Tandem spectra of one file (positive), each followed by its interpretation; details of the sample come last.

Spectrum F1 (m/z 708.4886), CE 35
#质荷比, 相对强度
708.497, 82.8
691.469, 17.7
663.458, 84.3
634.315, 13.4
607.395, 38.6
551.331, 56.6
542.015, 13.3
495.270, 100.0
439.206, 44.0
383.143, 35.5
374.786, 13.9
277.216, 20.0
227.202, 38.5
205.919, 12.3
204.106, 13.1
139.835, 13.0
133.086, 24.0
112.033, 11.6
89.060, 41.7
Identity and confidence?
Not annotated. Elutes at 5.1 min.

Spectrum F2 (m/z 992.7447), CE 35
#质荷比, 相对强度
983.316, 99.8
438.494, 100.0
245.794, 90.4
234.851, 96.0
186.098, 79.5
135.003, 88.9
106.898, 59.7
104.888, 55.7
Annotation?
No annotation. Elutes at 5.1 min.

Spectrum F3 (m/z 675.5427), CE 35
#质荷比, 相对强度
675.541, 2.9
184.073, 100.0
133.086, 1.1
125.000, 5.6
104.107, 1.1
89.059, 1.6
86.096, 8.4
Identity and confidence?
SM 32:1;O2, C37H75N2O6P, [M+H]+; sphingomyelin by its class-specific fragments. Only the total of carbons and double bonds is known. Elutes at 5.2 min.
Peaks: 86.096 C5H12N+; 125.000 C2H6O4P+; 184.073 C5H15NO4P+; 675.541 precursor

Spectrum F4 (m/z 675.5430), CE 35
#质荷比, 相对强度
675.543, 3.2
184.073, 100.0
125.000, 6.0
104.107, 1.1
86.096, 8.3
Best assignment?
C37H76N2O6P+; most likely C37H75N2O6P as [M+H]+. No structure assigned. Estimated probability 0.96. Elutes at 5.2 min.
Peaks: 86.096 C5H12N+; 125.000 C2H6O4P+; 184.073 C5H15NO4P+; 675.543 precursor

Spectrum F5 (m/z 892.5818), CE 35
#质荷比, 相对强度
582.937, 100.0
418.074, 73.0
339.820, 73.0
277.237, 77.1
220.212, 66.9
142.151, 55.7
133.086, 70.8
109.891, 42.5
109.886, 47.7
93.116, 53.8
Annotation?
No annotation. Elutes at 5.1 min.

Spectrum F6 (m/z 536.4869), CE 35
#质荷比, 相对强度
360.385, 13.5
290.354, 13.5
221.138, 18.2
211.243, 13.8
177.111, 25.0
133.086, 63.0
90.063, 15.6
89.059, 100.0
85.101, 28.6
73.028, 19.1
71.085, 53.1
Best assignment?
C30H66NO6+; most likely C30H62O6 as [M+NH4]+. No structure assigned. Estimated probability 0.91. Elutes at 5.0 min.
Peaks: 71.085 C5H11+; 73.028 C3H5O2+; 85.101 C6H13+
Candidates for C30H62O6 [M+NH4]+, with the chance of each: CCCCCCCCCCCCCCCCCCCCOCCOCCOCCOCCOCCO (in silico) (17%); something else (83%)

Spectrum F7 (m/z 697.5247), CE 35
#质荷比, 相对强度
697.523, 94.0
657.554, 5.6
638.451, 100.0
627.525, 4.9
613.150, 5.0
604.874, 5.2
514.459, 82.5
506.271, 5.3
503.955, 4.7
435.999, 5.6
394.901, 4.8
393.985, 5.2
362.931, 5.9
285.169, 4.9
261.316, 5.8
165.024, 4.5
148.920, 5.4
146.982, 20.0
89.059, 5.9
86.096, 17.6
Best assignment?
[M+Na]+ of SM 32:1;O2, C37H75N2O6P. Estimated probability 0.92. Elutes at 5.2 min.
Peaks: 86.096 C5H12N+; 146.982 C2H5NaO4P+; 638.451 C34H66NNaO6P+; 697.523 precursor

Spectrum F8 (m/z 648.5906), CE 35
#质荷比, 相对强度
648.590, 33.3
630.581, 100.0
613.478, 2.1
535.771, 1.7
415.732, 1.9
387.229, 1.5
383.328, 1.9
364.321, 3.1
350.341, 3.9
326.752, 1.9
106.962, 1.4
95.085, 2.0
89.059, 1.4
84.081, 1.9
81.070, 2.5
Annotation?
C41H78NO4+; most likely C41H77NO4 as [M+H]+. No structure assigned. Estimated probability 0.87. Elutes at 4.9 min.
Peaks: 630.581 C41H76NO3+; 648.590 precursor

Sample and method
Organism: Homo sapiens
MS platform: Obitrap ID-X Tribrid
This injection: clinical group: deceased body donor; time: 2-10 days (fresh, pre-placement); decomposition stage: Fresh; material: tibial bone; method: reversed-phase C18, positive ESI, lipidomics
Title: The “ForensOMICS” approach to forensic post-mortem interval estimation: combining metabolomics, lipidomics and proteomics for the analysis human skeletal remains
